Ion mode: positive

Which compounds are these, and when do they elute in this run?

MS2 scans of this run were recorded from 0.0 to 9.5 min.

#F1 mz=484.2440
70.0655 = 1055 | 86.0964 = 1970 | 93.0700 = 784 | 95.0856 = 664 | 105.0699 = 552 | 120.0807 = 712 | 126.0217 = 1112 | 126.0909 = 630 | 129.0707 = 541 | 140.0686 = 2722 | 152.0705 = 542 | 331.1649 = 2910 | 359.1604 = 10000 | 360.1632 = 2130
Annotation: Composition C26H34N3O6+; not identified further. It comes off at 4.1 min.
Peak assignments: 359.1604: C19H23N2O5+ (C7H11NO lost); 331.1649: C18H23N2O4+ (C8H11NO2 lost); 152.0705: C8H10NO2+; 129.0707: C10H9+; 126.0909: C7H12NO+; 120.0807: C8H10N+; 105.0699: C8H9+; 95.0856: C7H11+; 93.0700: C7H9+; 86.0964: C5H12N+; 70.0655: C4H8N+

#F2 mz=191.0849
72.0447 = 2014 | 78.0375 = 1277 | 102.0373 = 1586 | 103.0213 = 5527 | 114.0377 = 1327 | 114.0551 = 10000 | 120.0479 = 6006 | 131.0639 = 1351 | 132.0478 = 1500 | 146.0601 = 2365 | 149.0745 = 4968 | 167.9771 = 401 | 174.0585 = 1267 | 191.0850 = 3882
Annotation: Composition C7H15N2O2S+; not identified further. Likely class: Carboxylic acids and derivatives. It comes off at 2.5 min.
Peak assignments: 191.0850: precursor; 174.0585: C7H12NO2S+ (NH3 lost); 149.0745: C5H13N2OS+ (C2H2O lost); 132.0478: C5H10NOS+ (C2H5NO lost); 131.0639: C5H11N2S+ (C2H4O2 lost); 120.0479: C4H10NOS+ (C3H5NO lost); 114.0551: C5H8NO2+ (C2H7NS lost); 114.0377: C5H8NS+ (C2H7NO2 lost); 103.0213: C4H7OS+ (C3H8N2O lost); 102.0373: C4H8NS+ (C3H7NO2 lost); 78.0375: C2H8NS+ (C5H7NO2 lost); 72.0447: C3H6NO+ (C4H9NOS lost)

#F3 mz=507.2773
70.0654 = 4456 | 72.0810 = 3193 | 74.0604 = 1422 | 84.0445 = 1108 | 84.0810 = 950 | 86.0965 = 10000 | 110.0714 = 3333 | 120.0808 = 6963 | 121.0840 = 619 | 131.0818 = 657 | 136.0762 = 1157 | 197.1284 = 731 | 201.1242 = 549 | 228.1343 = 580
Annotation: Composition C25H39N4O7+; not identified further. It comes off at 3.3 min.
Peak assignments: 228.1343: C10H18N3O3+; 201.1242: C9H17N2O3+; 197.1284: C10H17N2O2+; 136.0762: C8H10NO+; 131.0818: C5H11N2O2+; 120.0808: C8H10N+; 110.0714: C5H8N3+; 86.0965: C5H12N+; 84.0810: C5H10N+; 84.0445: C4H6NO+; 74.0604: C3H8NO+; 72.0810: C4H10N+; 70.0654: C4H8N+

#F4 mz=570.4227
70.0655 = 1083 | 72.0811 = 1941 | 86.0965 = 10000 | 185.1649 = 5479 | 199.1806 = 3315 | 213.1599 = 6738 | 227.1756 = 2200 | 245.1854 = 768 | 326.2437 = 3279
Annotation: C29H56N5O6+; most likely C29H55N5O6 as [M+H]+. No structure assigned. It comes off at 3.9 min.
Peak assignments: 326.2437: C17H32N3O3+; 245.1854: C12H25N2O3+; 227.1756: C12H23N2O2+; 213.1599: C11H21N2O2+; 199.1806: C11H23N2O+; 185.1649: C10H21N2O+; 86.0965: C5H12N+; 72.0811: C4H10N+; 70.0655: C4H8N+

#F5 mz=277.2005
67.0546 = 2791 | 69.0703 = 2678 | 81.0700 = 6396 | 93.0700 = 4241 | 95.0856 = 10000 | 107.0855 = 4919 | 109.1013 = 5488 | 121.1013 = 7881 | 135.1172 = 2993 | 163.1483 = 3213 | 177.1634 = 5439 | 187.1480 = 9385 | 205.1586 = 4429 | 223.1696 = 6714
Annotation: C14H29O5+; most likely C14H28O5 as [M+H]+. No structure assigned. It comes off at 3.3 min.
Peak assignments: 223.1696: C14H23O2+ (3 H2O lost); 205.1586: C14H21O+ (H8O4 lost); 187.1480: C14H19+ (H10O5 lost); 177.1634: C13H21+ (CH8O5 lost); 163.1483: C12H19+ (C2H10O5 lost); 135.1172: C10H15+ (C4H14O5 lost); 121.1013: C9H13+ (C5H16O5 lost); 109.1013: C8H13+ (C6H16O5 lost); 107.0855: C8H11+ (C6H18O5 lost); 95.0856: C7H11+ (C7H18O5 lost); 93.0700: C7H9+ (C7H20O5 lost); 81.0700: C6H9+ (C8H20O5 lost); 69.0703: C5H9+; 67.0546: C5H7+

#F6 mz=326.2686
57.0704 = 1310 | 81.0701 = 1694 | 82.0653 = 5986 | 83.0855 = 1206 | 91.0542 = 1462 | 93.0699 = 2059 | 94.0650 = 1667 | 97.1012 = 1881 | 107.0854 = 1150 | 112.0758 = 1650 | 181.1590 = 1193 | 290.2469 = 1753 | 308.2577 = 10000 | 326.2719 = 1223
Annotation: Composition C19H36NO3+; not identified further. It comes off at 3.9 min.
Peak assignments: 326.2719: precursor; 308.2577: C19H34NO2+ (H2O lost); 290.2469: C19H32NO+ (2 H2O lost); 181.1590: C12H21O+ (C7H15NO2 lost); 112.0758: C6H10NO+; 107.0854: C8H11+; 97.1012: C7H13+; 94.0650: C6H8N+; 93.0699: C7H9+; 91.0542: C7H7+; 83.0855: C6H11+; 82.0653: C5H8N+; 81.0701: C6H9+; 57.0704: C4H9+

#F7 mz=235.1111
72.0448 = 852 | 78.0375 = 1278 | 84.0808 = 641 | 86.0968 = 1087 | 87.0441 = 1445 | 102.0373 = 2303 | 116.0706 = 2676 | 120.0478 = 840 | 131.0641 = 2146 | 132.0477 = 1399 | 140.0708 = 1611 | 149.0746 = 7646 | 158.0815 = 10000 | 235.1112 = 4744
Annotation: C9H19N2O3S+; most likely C9H18N2O3S as [M+H]+. No structure assigned. It comes off at 2.4 min.
Candidates for C9H18N2O3S [M+H]+, with the chance of each: CC(O)CC(=O)NCCC(=O)NCCS (in silico) (13%); something else (87%)
Peak assignments: 235.1112: precursor; 158.0815: C7H12NO3+ (C2H7NS lost); 149.0746: C5H13N2OS+ (C4H6O2 lost); 140.0708: C7H10NO2+ (C2H9NOS lost); 132.0477: C5H10NOS+ (C4H9NO2 lost); 131.0641: C5H11N2S+ (C4H8O3 lost); 120.0478: C4H10NOS+ (C5H9NO2 lost); 116.0706: C5H10NO2+ (C4H9NOS lost); 102.0373: C4H8NS+ (C5H11NO3 lost); 87.0441: C4H7O2+ (C5H12N2OS lost); 86.0968: C5H12N+ (C4H7NO3S lost); 84.0808: C5H10N+ (C4H9NO3S lost); 78.0375: C2H8NS+ (C7H11NO3 lost); 72.0448: C3H6NO+ (C6H13NO2S lost)

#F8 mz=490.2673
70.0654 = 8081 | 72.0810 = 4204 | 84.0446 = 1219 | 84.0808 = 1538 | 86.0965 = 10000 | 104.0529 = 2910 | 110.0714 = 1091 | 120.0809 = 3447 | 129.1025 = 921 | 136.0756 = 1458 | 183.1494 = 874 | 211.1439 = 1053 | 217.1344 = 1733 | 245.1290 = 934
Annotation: C24H36N5O6+; most likely C24H35N5O6 as [M+H]+. No structure assigned. It comes off at 2.8 min.
Candidates for C24H35N5O6 [M+H]+, with the chance of each: CC(C)CC(N)C(=O)N1CCCC1C(=O)NC(Cc1ccccc1)C(=O)NC(CC(N)=O)C(=O)O (in silico) (9%); CCC(C)C(N)C(=O)N1CCCC1C(=O)NC(Cc1ccccc1)C(=O)NC(CC(N)=O)C(=O)O (in silico) (6%); something else (85%)
Peak assignments: 245.1290: C14H17N2O2+; 217.1344: C13H17N2O+; 211.1439: C11H19N2O2+; 183.1494: C10H19N2O+; 136.0756: C8H10NO+; 129.1025: C6H13N2O+; 120.0809: C8H10N+; 110.0714: C5H8N3+; 86.0965: C5H12N+; 84.0808: C5H10N+; 84.0446: C4H6NO+; 72.0810: C4H10N+; 70.0654: C4H8N+

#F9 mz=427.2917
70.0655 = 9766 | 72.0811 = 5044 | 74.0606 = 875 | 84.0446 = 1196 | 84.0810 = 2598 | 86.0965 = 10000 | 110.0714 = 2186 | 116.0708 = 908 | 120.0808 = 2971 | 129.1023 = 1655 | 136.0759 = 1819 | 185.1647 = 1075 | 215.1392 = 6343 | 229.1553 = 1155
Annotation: C21H39N4O5+; most likely C21H38N4O5 as [M+H]+. No structure assigned. Likely class: Polypeptides. It comes off at 2.8 min.
Peak assignments: 229.1553: C11H21N2O3+ (C10H18N2O2 lost); 215.1392: C10H19N2O3+; 185.1647: C10H21N2O+; 136.0759: C8H10NO+; 129.1023: C6H13N2O+; 120.0808: C8H10N+; 116.0708: C5H10NO2+; 110.0714: C5H8N3+; 86.0965: C5H12N+; 84.0810: C5H10N+; 84.0446: C4H6NO+; 74.0606: C3H8NO+; 72.0811: C4H10N+; 70.0655: C4H8N+

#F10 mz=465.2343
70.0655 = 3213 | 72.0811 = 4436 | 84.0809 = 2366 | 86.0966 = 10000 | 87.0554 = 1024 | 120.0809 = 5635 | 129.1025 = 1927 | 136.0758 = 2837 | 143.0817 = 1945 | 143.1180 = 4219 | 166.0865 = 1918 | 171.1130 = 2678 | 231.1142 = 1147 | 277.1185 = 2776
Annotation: C22H33N4O7+; most likely C22H32N4O7 as [M+H]+. No structure assigned. Likely class: Polypeptides. It comes off at 2.7 min.
Candidates for C22H32N4O7 [M+H]+, with the chance of each: CCC(C)C(NC(=O)CN)C(=O)NC(CCC(=O)O)C(=O)NC(Cc1ccccc1)C(=O)O (in silico) (6%); CC(C)CC(NC(=O)CN)C(=O)NC(CCC(=O)O)C(=O)NC(Cc1ccccc1)C(=O)O (in silico) (4%); something else (90%)
Peak assignments: 277.1185: C14H17N2O4+ (C8H16N2O3 lost); 231.1142: C13H15N2O2+; 171.1130: C8H15N2O2+; 166.0865: C9H12NO2+; 143.1180: C7H15N2O+; 143.0817: C6H11N2O2+; 136.0758: C8H10NO+; 129.1025: C6H13N2O+; 120.0809: C8H10N+; 87.0554: C3H7N2O+; 86.0966: C5H12N+; 84.0809: C5H10N+; 72.0811: C4H10N+; 70.0655: C4H8N+

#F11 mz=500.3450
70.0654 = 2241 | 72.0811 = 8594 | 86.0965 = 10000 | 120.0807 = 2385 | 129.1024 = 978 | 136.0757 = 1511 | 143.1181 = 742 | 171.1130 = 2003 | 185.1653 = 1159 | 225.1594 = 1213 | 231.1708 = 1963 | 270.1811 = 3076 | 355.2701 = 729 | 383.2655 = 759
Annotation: C24H46N5O6+; most likely C24H45N5O6 as [M+H]+. No structure assigned. Likely class: Polypeptides. It comes off at 3.2 min.
Peak assignments: 383.2655: C19H35N4O4+ (C5H11NO2 lost); 355.2701: C18H35N4O3+ (C6H11NO3 lost); 270.1811: C13H24N3O3+; 231.1708: C11H23N2O3+; 225.1594: C12H21N2O2+; 185.1653: C10H21N2O+; 171.1130: C8H15N2O2+; 143.1181: C7H15N2O+; 136.0757: C8H10NO+; 129.1024: C6H13N2O+; 120.0807: C8H10N+; 86.0965: C5H12N+; 72.0811: C4H10N+; 70.0654: C4H8N+

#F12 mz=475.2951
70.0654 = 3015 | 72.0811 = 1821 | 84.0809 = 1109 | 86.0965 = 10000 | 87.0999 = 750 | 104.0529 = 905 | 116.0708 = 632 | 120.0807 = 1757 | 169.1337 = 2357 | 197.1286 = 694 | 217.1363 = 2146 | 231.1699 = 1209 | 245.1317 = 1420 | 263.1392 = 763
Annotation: C22H43N4O5S+; most likely C22H42N4O5S as [M+H]+. No structure assigned. It comes off at 3.3 min.
Peak assignments: 231.1699: C11H23N2O3+; 217.1363: C10H21N2OS+; 197.1286: C10H17N2O2+; 169.1337: C9H17N2O+; 120.0807: C8H10N+; 116.0708: C5H10NO2+; 104.0529: C4H10NS+; 86.0965: C5H12N+; 84.0809: C5H10N+; 72.0811: C4H10N+; 70.0654: C4H8N+

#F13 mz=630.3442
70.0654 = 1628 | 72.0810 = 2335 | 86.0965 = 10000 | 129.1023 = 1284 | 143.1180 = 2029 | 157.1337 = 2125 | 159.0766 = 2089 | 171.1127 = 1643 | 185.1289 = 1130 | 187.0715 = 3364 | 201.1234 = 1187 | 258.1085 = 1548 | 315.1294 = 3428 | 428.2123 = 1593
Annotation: C27H48N7O10+; most likely C27H47N7O10 as [M+H]+. No structure assigned. It comes off at 3.0 min.
Peak assignments: 258.1085: C10H16N3O5+; 201.1234: C9H17N2O3+; 187.0715: C7H11N2O4+; 185.1289: C9H17N2O2+; 171.1127: C8H15N2O2+; 159.0766: C6H11N2O3+; 157.1337: C8H17N2O+; 143.1180: C7H15N2O+; 129.1023: C6H13N2O+; 86.0965: C5H12N+; 72.0810: C4H10N+; 70.0654: C4H8N+

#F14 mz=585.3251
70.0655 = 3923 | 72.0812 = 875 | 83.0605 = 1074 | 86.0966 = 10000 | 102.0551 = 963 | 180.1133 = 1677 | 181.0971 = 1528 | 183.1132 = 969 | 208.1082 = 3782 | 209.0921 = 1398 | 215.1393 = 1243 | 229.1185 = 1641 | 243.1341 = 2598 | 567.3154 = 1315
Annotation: C26H45N6O9+; most likely C26H44N6O9 as [M+H]+. No structure assigned. Likely class: Polypeptides. It comes off at 2.7 min.
Candidates for C26H44N6O9 [M+H]+, with the chance of each: CC(C)CC(NC(=O)C1CCCN1C(=O)C(N)CCC(N)=O)C(=O)NC(CCC(=O)O)C(=O)NC(C(=O)O)C(C)C (in silico) (15%); something else (85%)
Peak assignments: 567.3154: C26H43N6O8+ (H2O lost); 243.1341: C11H19N2O4+; 229.1185: C10H17N2O4+; 215.1393: C10H19N2O3+; 209.0921: C10H13N2O3+; 208.1082: C10H14N3O2+; 183.1132: C9H15N2O2+; 181.0971: C9H13N2O2+; 180.1133: C9H14N3O+; 102.0551: C4H8NO2+; 86.0966: C5H12N+; 83.0605: C4H7N2+; 72.0812: C4H10N+; 70.0655: C4H8N+

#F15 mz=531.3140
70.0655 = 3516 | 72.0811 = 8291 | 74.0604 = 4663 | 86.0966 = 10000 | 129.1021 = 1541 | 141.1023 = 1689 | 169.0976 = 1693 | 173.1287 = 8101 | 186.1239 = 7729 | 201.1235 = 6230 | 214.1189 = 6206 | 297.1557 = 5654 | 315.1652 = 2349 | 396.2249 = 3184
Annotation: C23H43N6O8+; most likely C23H42N6O8 as [M+H]+. No structure assigned. It comes off at 2.5 min.
Candidates for C23H42N6O8 [M+H]+, with the chance of each: CC(C)C(NC(=O)C(NC(=O)C(NC(=O)C(NC(=O)C(N)CC(N)=O)C(C)C)C(C)O)C(C)C)C(=O)O (in silico) (11%); something else (89%)
Peak assignments: 396.2249: C18H30N5O5+ (C5H13NO3 lost); 315.1652: C13H23N4O5+; 214.1189: C9H16N3O3+; 201.1235: C9H17N2O3+; 186.1239: C8H16N3O2+; 173.1287: C8H17N2O2+; 169.0976: C8H13N2O2+; 141.1023: C7H13N2O+; 129.1021: C6H13N2O+; 86.0966: C5H12N+; 74.0604: C3H8NO+; 72.0811: C4H10N+; 70.0655: C4H8N+

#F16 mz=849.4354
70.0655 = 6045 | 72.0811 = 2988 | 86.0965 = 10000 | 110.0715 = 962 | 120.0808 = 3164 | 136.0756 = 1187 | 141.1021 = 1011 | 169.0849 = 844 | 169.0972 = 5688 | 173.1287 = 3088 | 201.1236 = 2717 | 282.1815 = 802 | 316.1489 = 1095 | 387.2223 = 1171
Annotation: Composition C39H61N8O13+; not identified further. It comes off at 3.5 min.
Peak assignments: 282.1815: C14H24N3O3+; 201.1236: C9H17N2O3+; 173.1287: C8H17N2O2+; 169.0972: C8H13N2O2+; 141.1021: C7H13N2O+; 136.0756: C8H10NO+; 120.0808: C8H10N+; 110.0715: C5H8N3+; 86.0965: C5H12N+; 72.0811: C4H10N+; 70.0655: C4H8N+

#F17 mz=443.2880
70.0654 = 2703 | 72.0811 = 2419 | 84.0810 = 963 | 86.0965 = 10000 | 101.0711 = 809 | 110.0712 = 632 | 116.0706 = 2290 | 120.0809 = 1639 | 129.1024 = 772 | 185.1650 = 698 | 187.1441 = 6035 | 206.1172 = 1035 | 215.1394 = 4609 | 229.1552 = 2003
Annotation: C21H39N4O6+; most likely C21H38N4O6 as [M+H]+. No structure assigned. It comes off at 2.9 min.
Candidates for C21H38N4O6 [M+H]+, with the chance of each: CCC(C)C(NC(=O)C(N)C(C)O)C(=O)NC(C(=O)N1CCCC1C(=O)O)C(C)CC (in silico) (7%); CCC(C)C(NC(=O)C(N)C(C)O)C(=O)NC(CC(C)C)C(=O)N1CCCC1C(=O)O (in silico) (4%); something else (89%)
Peak assignments: 229.1552: C11H21N2O3+; 215.1394: C10H19N2O3+; 206.1172: C12H16NO2+; 187.1441: C9H19N2O2+; 185.1650: C10H21N2O+; 129.1024: C6H13N2O+; 120.0809: C8H10N+; 116.0706: C5H10NO2+; 110.0712: C5H8N3+; 101.0711: C4H9N2O+; 86.0965: C5H12N+; 84.0810: C5H10N+; 72.0811: C4H10N+; 70.0654: C4H8N+

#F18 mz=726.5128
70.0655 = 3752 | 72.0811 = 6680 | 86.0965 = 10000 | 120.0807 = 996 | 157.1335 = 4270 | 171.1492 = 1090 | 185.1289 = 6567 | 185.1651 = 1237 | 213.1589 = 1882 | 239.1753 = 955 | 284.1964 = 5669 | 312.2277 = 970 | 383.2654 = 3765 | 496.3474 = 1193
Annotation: C36H68N7O8+; most likely C36H67N7O8 as [M+H]+. No structure assigned. Likely class: Carboxylic acids and derivatives. It comes off at 4.1 min.
Peak assignments: 312.2277: C16H30N3O3+; 284.1964: C14H26N3O3+; 239.1753: C13H23N2O2+; 185.1651: C10H21N2O+; 185.1289: C9H17N2O2+; 171.1492: C9H19N2O+; 157.1335: C8H17N2O+; 120.0807: C8H10N+; 86.0965: C5H12N+; 72.0811: C4H10N+; 70.0655: C4H8N+

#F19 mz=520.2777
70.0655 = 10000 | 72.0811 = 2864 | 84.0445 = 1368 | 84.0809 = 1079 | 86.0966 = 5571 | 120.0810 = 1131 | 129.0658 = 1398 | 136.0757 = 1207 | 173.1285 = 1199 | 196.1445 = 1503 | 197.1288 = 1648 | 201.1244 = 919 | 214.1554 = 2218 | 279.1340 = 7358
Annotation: Composition C25H38N5O7+; not identified further. It comes off at 2.6 min.
Peak assignments: 279.1340: C14H19N2O4+; 214.1554: C10H20N3O2+; 201.1244: C9H17N2O3+; 197.1288: C10H17N2O2+; 196.1445: C10H18N3O+; 173.1285: C8H17N2O2+; 136.0757: C8H10NO+; 129.0658: C5H9N2O2+; 120.0810: C8H10N+; 86.0966: C5H12N+; 84.0809: C5H10N+; 84.0445: C4H6NO+; 72.0811: C4H10N+; 70.0655: C4H8N+

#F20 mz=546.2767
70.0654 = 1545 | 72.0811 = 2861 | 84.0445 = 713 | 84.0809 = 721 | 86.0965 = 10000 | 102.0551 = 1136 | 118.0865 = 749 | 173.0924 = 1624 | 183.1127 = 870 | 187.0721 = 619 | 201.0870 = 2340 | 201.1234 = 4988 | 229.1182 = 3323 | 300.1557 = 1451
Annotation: C23H40N5O10+; most likely C23H39N5O10 as [M+H]+. No structure assigned. It comes off at 2.5 min.
Peak assignments: 300.1557: C13H22N3O5+; 229.1182: C10H17N2O4+; 201.1234: C9H17N2O3+; 201.0870: C8H13N2O4+; 187.0721: C7H11N2O4+; 183.1127: C9H15N2O2+; 173.0924: C7H13N2O3+; 118.0865: C5H12NO2+; 102.0551: C4H8NO2+; 86.0965: C5H12N+; 84.0809: C5H10N+; 84.0445: C4H6NO+; 72.0811: C4H10N+; 70.0654: C4H8N+
